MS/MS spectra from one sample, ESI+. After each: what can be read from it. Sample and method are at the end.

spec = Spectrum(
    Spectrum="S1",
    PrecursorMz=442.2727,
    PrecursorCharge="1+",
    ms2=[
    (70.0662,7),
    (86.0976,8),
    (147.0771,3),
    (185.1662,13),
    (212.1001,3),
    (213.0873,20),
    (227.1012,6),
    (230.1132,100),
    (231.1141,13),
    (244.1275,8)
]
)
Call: C20H36N5O6+; most likely C20H35N5O6 as [M+H]+. No structure assigned. Eluted at 104 s.
Chance of each structure for C20H35N5O6 [M+H]+: CCC(C)C(N)C(=O)NC(C(=O)N1CCCC1C(=O)NC(CC(N)=O)C(=O)O)C(C)C (in silico), p=8%; CC(C)CC(N)C(=O)NC(C(=O)N1CCCC1C(=O)NC(CC(N)=O)C(=O)O)C(C)C (in silico), p=4%; not listed, p=88%
Peak assignments: 230.1132 C9H16N3O4+; 213.0873 C9H13N2O4+; 185.1662 C10H21N2O+; 86.0976 C5H12N+; 70.0662 C4H8N+

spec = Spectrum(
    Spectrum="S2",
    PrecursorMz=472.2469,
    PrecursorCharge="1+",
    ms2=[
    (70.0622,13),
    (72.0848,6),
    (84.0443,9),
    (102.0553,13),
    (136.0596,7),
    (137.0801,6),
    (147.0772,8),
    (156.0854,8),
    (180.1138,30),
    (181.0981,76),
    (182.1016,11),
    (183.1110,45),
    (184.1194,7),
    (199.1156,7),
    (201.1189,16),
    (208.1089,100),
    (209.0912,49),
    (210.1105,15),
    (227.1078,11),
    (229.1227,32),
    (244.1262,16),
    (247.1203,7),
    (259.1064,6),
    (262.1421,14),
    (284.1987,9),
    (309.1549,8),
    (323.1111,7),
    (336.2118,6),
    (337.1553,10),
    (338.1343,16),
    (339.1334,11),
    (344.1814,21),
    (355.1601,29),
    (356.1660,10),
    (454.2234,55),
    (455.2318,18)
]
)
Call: C20H34N5O8+; most likely C20H33N5O8 as [M+H]+. No structure assigned. Eluted at 110 s.
Chance of each structure for C20H33N5O8 [M+H]+: CC(C)C(NC(=O)C(CCC(=O)O)NC(=O)C1CCCN1C(=O)C(N)CCC(N)=O)C(=O)O (in silico), p=17%; not listed, p=83%
Peak assignments: 355.1601 C15H23N4O6+; 336.2118 C14H30N3O6+; 323.1111 C16H19O7+; 244.1262 C5H18N5O6+; 229.1227 C15H17O2+; 227.1078 C15H15O2+; 209.0912 C10H13N2O3+; 208.1089 C10H14N3O2+; 184.1194 C7H14N5O+; 181.0981 C9H13N2O2+; 180.1138 C9H14N3O+; 147.0772 C5H11N2O3+; 137.0801 C5H13O4+; 136.0596 C4H10NO4+; 102.0553 C4H8NO2+; 84.0443 C4H6NO+

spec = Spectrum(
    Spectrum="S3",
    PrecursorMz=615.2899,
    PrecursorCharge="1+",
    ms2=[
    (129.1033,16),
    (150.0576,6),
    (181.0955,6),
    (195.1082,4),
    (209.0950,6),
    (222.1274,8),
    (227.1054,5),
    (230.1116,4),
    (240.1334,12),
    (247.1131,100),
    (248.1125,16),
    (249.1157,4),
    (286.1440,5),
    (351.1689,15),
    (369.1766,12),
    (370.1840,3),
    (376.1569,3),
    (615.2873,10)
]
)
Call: C26H43N6O9S+; most likely C26H42N6O9S as [M+H]+. No structure assigned. Eluted at 118 s.
Chance of each structure for C26H42N6O9S [M+H]+: CSCCC(NC(=O)C1CCCN1C(=O)C(CCC(=O)O)NC(=O)C(CCCCN)NC(=O)C1CCC(=O)N1)C(=O)O (in silico), p=22%; not listed, p=78%
Peak assignments: 615.2873 precursor; 240.1334 C11H18N3O3+; 195.1082 C5H15N4O4+; 150.0576 C5H12NO2S+; 129.1033 C6H13N2O+

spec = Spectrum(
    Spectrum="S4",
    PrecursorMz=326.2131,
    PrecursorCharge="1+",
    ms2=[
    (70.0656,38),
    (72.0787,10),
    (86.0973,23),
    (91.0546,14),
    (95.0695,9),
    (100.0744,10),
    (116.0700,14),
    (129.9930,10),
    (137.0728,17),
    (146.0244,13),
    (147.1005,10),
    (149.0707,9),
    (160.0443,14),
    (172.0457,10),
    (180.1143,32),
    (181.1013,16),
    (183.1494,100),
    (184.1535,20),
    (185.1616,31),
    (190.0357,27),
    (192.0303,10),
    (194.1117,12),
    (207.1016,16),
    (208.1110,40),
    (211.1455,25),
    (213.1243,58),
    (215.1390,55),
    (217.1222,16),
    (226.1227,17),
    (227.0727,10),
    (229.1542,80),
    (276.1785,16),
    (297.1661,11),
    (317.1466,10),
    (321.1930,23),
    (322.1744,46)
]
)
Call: C16H28N3O4+; most likely C16H27N3O4 as [M+H]+. No structure assigned. Eluted at 125 s.
Peak assignments: 229.1542 C11H21N2O3+ (loss of C5H7NO); 226.1227 C15H16NO+; 217.1222 C14H17O2+; 215.1390 C10H19N2O3+; 213.1243 C10H17N2O3+; 211.1455 C11H19N2O2+; 208.1110 C15H14N+; 207.1016 C12H15O3+; 194.1117 C6H16N3O4+; 183.1494 C10H19N2O+; 181.1013 C14H13+; 149.0707 C8H9N2O+; 147.1005 C7H15O3+; 137.0728 C7H9N2O+; 116.0700 C5H10NO2+; 100.0744 C5H10NO+; 91.0546 C7H7+; 86.0973 C5H12N+; 70.0656 C4H8N+

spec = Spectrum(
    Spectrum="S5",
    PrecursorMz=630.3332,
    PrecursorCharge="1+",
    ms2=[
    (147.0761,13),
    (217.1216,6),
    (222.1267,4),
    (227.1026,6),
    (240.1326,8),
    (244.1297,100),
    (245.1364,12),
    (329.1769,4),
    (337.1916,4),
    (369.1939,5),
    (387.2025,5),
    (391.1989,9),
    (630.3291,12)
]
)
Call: C30H44N7O8+; most likely C30H43N7O8 as [M+H]+. No structure assigned. Likely class: Polypeptides. Eluted at 131 s.
Chance of each structure for C30H43N7O8 [M+H]+: NCCCCC(NC(=O)C1CCC(=O)N1)C(=O)NC(Cc1ccccc1)C(=O)N1CCCC1C(=O)NC(CCC(N)=O)C(=O)O (in silico), p=23%; not listed, p=77%
Peak assignments: 630.3291 precursor; 222.1267 C16H16N+; 147.0761 C5H11N2O3+

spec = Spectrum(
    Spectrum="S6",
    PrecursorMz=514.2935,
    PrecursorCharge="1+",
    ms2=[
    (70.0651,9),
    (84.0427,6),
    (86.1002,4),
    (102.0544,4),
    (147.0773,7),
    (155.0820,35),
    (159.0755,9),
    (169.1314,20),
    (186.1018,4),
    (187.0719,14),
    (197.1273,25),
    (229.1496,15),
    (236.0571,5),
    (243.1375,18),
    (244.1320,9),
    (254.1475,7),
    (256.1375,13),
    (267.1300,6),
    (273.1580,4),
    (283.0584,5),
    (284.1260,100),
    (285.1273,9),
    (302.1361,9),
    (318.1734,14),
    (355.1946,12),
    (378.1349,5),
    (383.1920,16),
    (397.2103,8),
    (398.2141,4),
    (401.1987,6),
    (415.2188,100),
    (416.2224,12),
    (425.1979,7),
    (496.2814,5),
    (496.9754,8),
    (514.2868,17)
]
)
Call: C23H40N5O8+; most likely C23H39N5O8 as [M+H]+. No structure assigned. Eluted at 132 s.
Peak assignments: 514.2868 precursor; 496.2814 C23H38N5O7+ (loss of H2O); 425.1979 C19H29N4O7+ (loss of C4H11NO); 415.2188 C18H31N4O7+ (loss of C5H9NO); 401.1987 C17H29N4O7+; 397.2103 C18H29N4O6+; 302.1361 C12H20N3O6+; 284.1260 C12H18N3O5+; 283.0584 C11H11N2O7+; 267.1300 C8H19N4O6+; 243.1375 C16H19O2+; 197.1273 C10H17N2O2+; 187.0719 C7H11N2O4+; 186.1018 C11H12N3+; 159.0755 C6H11N2O3+; 155.0820 C7H11N2O2+; 147.0773 C5H11N2O3+; 102.0544 C4H8NO2+; 70.0651 C4H8N+

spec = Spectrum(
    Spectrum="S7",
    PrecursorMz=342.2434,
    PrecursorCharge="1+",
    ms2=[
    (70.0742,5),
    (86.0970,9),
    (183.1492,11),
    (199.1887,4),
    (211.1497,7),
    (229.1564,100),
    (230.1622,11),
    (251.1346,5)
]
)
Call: diprotin A, CCC(C)C(N)C(=O)N1CCCC1C(=O)NC(C(=O)O)C(C)CC or a close isomer (C17H31N3O4, [M+H]+). Likely class: Carboxylic acids and derivatives. Eluted at 140 s.
Chance of each structure for C17H31N3O4 [M+H]+: diprotin A, CCC(C)C(N)C(=O)N1CCCC1C(=O)NC(C(=O)O)C(C)CC, p=19%; Leu-Pro-Ile, CCC(C)C(NC(=O)C1CCCN1C(=O)C(N)CC(C)C)C(=O)O, p=7%; Ile-Pro-Leu, CCC(C)C(N)C(=O)N1CCCC1C(=O)NC(CC(C)C)C(=O)O, p=6%; Leu-Pro-Leu, CC(C)CC(N)C(=O)N1CCCC1C(=O)NC(CC(C)C)C(=O)O, p=5%; not listed, p=63%
Peak assignments: 211.1497 C16H19+; 183.1492 C10H19N2O+; 86.0970 C5H12N+

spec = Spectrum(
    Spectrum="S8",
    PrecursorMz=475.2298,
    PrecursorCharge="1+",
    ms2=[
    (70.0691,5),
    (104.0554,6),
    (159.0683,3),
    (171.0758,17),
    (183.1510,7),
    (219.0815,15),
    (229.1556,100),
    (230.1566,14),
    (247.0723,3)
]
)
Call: Ion formula C20H35N4O7S+; adduct and structure open. Eluted at 144 s.
Peak assignments: 229.1556 C11H21N2O3+; 183.1510 C10H19N2O+; 171.0758 C7H11N2O3+

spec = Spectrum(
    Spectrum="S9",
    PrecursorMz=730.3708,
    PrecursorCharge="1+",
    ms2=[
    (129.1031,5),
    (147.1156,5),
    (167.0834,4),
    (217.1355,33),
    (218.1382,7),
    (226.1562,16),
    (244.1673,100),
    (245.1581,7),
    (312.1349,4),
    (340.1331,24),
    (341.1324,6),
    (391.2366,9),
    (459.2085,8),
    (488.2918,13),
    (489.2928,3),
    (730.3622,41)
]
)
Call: C35H52N7O8S+; most likely C35H51N7O8S as [M+H]+. No structure assigned. Likely class: Polypeptides. Eluted at 156 s.
Chance of each structure for C35H51N7O8S [M+H]+: CSCCC(NC(=O)C1CCC(=O)N1)C(=O)N1CCCC1C(=O)NC(Cc1ccccc1)C(=O)N1CCCC1C(=O)NC(CCCCN)C(=O)O (in silico), p=22%; not listed, p=78%
Peak assignments: 730.3622 precursor; 226.1562 C11H20N3O2+; 147.1156 C11H15+; 129.1031 C6H13N2O+

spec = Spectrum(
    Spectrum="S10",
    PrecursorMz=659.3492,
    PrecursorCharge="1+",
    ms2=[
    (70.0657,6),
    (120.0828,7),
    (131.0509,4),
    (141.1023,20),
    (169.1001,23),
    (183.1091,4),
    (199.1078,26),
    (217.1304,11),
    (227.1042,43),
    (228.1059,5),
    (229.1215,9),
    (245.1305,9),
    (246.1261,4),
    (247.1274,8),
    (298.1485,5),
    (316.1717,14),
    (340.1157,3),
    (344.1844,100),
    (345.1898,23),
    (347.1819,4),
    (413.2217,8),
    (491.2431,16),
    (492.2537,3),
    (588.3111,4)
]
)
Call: C32H47N6O9+; most likely C32H46N6O9 as [M+H]+. No structure assigned. Likely class: Carboxylic acids and derivatives. Eluted at 158 s.
Chance of each structure for C32H46N6O9 [M+H]+: CC(N)C(=O)N1CCCC1C(=O)NC(Cc1ccccc1)C(=O)N1CCCC1C(=O)NC(CCC(=O)O)C(=O)NC(C(=O)O)C(C)C (in silico), p=22%; not listed, p=78%
Peak assignments: 217.1304 C8H17N4O3+; 199.1078 C9H15N2O3+; 183.1091 C4H15N4O4+; 169.1001 C13H13+; 141.1023 C7H13N2O+; 70.0657 C4H8N+

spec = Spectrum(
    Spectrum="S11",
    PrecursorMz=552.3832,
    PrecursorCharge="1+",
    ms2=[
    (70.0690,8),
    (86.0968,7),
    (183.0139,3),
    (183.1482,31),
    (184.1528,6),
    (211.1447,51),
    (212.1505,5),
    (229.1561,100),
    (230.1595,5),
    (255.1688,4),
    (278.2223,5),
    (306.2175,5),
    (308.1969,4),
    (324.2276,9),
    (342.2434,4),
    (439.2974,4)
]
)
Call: C28H50N5O6+; most likely C28H49N5O6 as [M+H]+. No structure assigned. Eluted at 180 s.
Chance of each structure for C28H49N5O6 [M+H]+: CC(C)CC(N)C(=O)N1CCCC1C(=O)NC(CC(C)C)C(=O)N1CCCC1C(=O)NC(CC(C)C)C(=O)O, p=33%; CCC(C)C(N)C(=O)N1CCCC1C(=O)NC(C(=O)N1CCCC1C(=O)NC(C(=O)O)C(C)CC)C(C)CC (in silico), p=10%; not listed, p=57%
Peak assignments: 439.2974 C27H39N2O3+; 306.2175 C17H28N3O2+; 278.2223 C16H28N3O+; 211.1447 C11H19N2O2+; 183.1482 C10H19N2O+; 86.0968 C5H12N+

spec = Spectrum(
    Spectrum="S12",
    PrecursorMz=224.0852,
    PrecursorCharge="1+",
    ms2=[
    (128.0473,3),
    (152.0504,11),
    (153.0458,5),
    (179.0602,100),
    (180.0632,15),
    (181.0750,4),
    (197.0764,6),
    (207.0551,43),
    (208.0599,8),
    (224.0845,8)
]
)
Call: Best structure, with high confidence: phenazine-1-carboxamide, NC(=O)c1cccc2nc3ccccc3nc12 (C13H9N3O, [M+H]+). Likely class: Diazanaphthalenes. Eluted at 185 s.
Chance of each structure for C13H9N3O [M+H]+: phenazine-1-carboxamide, NC(=O)c1cccc2nc3ccccc3nc12, p=96%; not listed, p=4%
Peak assignments: 207.0551 C13H7N2O+ (loss of NH3); 179.0602 C12H7N2+ (loss of CH3NO); 152.0504 C11H6N+ (loss of C2H4N2O)

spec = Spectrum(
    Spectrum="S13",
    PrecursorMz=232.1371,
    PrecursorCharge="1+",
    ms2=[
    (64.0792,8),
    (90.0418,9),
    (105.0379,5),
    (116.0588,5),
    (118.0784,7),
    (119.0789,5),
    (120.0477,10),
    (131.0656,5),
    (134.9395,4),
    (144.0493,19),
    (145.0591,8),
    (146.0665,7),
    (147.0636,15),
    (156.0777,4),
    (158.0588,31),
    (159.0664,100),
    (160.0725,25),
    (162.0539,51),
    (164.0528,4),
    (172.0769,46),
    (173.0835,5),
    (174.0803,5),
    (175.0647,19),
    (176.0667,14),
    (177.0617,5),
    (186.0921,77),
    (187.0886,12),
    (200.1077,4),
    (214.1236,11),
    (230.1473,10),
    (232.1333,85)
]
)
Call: C14H18NO2+; most likely C14H17NO2 as [M+H]+. No structure assigned. Likely class: Quinolines and derivatives. Eluted at 201 s.
Chance of each structure for C14H17NO2 [M+H]+: 1-hydroxy-2-pentylquinolin-4-one, CCCCCc1cc(=O)c2ccccc2n1O, p=50%; not listed, p=50%
Peak assignments: 232.1333 precursor; 214.1236 C14H16NO+ (loss of H2O); 200.1077 C13H14NO+ (loss of CH4O); 186.0921 C12H12NO+ (loss of C2H6O); 172.0769 C11H10NO+ (loss of C3H8O); 162.0539 C9H8NO2+ (loss of C5H10); 158.0588 C10H8NO+ (loss of C4H10O)

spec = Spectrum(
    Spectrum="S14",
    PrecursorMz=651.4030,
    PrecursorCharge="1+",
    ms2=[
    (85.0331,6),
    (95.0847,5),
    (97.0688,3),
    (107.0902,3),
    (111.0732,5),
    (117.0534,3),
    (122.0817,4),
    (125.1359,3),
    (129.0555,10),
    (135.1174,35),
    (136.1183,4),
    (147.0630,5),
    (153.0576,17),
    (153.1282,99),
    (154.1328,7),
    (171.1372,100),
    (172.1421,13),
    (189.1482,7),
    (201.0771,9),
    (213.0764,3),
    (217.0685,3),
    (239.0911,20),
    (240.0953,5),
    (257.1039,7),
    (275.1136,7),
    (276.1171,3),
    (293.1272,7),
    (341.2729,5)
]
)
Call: Ion formula C32H59O13+; adduct and structure open. Likely class: Fatty Acyls. Eluted at 297 s.
Peak assignments: 275.1136 C12H19O7+; 257.1039 C12H17O6+; 239.0911 C12H15O5+; 201.0771 C9H13O5+; 189.1482 C10H21O3+; 171.1372 C10H19O2+; 153.1282 C10H17O+; 135.1174 C10H15+; 129.0555 C6H9O3+; 95.0847 C7H11+

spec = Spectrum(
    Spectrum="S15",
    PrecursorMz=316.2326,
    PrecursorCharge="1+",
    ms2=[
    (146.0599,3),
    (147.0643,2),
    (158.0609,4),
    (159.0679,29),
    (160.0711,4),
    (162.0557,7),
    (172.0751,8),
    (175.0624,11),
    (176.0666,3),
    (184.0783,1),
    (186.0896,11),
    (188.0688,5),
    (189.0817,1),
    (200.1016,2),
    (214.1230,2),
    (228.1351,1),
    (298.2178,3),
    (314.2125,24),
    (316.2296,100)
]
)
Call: C20H30NO2+; most likely C20H29NO2 as [M+H]+. No structure assigned. Likely class: Quinolines and derivatives. Eluted at 303 s.
Chance of each structure for C20H29NO2 [M+H]+: 1-hydroxy-2-undecylquinolin-4-one, CCCCCCCCCCCc1cc(=O)c2ccccc2n1O, p=46%; 3-hydroxy-2-undecyl-1H-quinolin-4-one, CCCCCCCCCCCc1[nH]c2ccccc2c(=O)c1O, p=6%; 2-decyl-1-hydroxy-3-methylquinolin-4-one, CCCCCCCCCCc1c(C)c(=O)c2ccccc2n1O, p=4%; not listed, p=44%
Peak assignments: 316.2296 precursor; 298.2178 C20H28NO+ (loss of H2O); 214.1230 C14H16NO+; 188.0688 C11H10NO2+; 186.0896 C12H12NO+; 172.0751 C11H10NO+; 162.0557 C9H8NO2+; 158.0609 C10H8NO+; 146.0599 C9H8NO+

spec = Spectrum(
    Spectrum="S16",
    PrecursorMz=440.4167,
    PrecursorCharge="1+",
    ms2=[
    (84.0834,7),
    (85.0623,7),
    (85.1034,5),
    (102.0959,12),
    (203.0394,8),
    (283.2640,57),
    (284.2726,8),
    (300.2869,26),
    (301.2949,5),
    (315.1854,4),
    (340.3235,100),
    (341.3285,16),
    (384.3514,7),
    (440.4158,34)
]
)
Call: C27H54NO3+; most likely C27H53NO3 as [M+H]+. No structure assigned. Eluted at 322 s.
Chance of each structure for C27H53NO3 [M+H]+: CCCCCCCCCCCCCCCC(=O)OCCN1C(C)(C)CC(O)CC1(C)C (in silico), p=20%; not listed, p=80%
Peak assignments: 384.3514 C23H46NO3+ (loss of C4H8); 340.3235 C21H42NO2+; 300.2869 C18H38NO2+; 283.2640 C18H35O2+

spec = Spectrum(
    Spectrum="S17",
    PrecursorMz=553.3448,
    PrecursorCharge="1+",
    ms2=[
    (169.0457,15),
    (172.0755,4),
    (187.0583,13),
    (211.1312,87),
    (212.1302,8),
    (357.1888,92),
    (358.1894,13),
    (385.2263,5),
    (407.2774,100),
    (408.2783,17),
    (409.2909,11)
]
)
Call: C28H50NaO9+; most likely C28H50O9 as [M+Na]+. No structure assigned. Likely class: Fatty Acyls. Eluted at 336 s.
Chance of each structure for C28H50O9 [M+Na]+: CCCCCCC=CCC(CC(=O)OC(CCCCCCC)CC(=O)O)OC1OC(C)C(O)C(O)C1O, p=12%; CCCCCCCC=CC(CC(=O)O)OC(=O)CC(CCCCCCC)OC1OC(C)C(O)C(O)C1O (in silico), p=11%; not listed, p=77%
Peak assignments: 407.2774 C22H40NaO5+; 385.2263 C20H33O7+; 169.0457 C6H10NaO4+

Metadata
Source: Pseudomonas aeruginosa
Acquired on: microTOF LC
Study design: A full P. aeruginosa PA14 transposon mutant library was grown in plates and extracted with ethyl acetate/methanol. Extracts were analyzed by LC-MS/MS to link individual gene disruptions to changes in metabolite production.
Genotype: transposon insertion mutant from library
Extract: ethyl acetate/methanol
Strain: PA14
Dataset: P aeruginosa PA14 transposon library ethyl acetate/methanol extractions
Tags: proteomics
Accession: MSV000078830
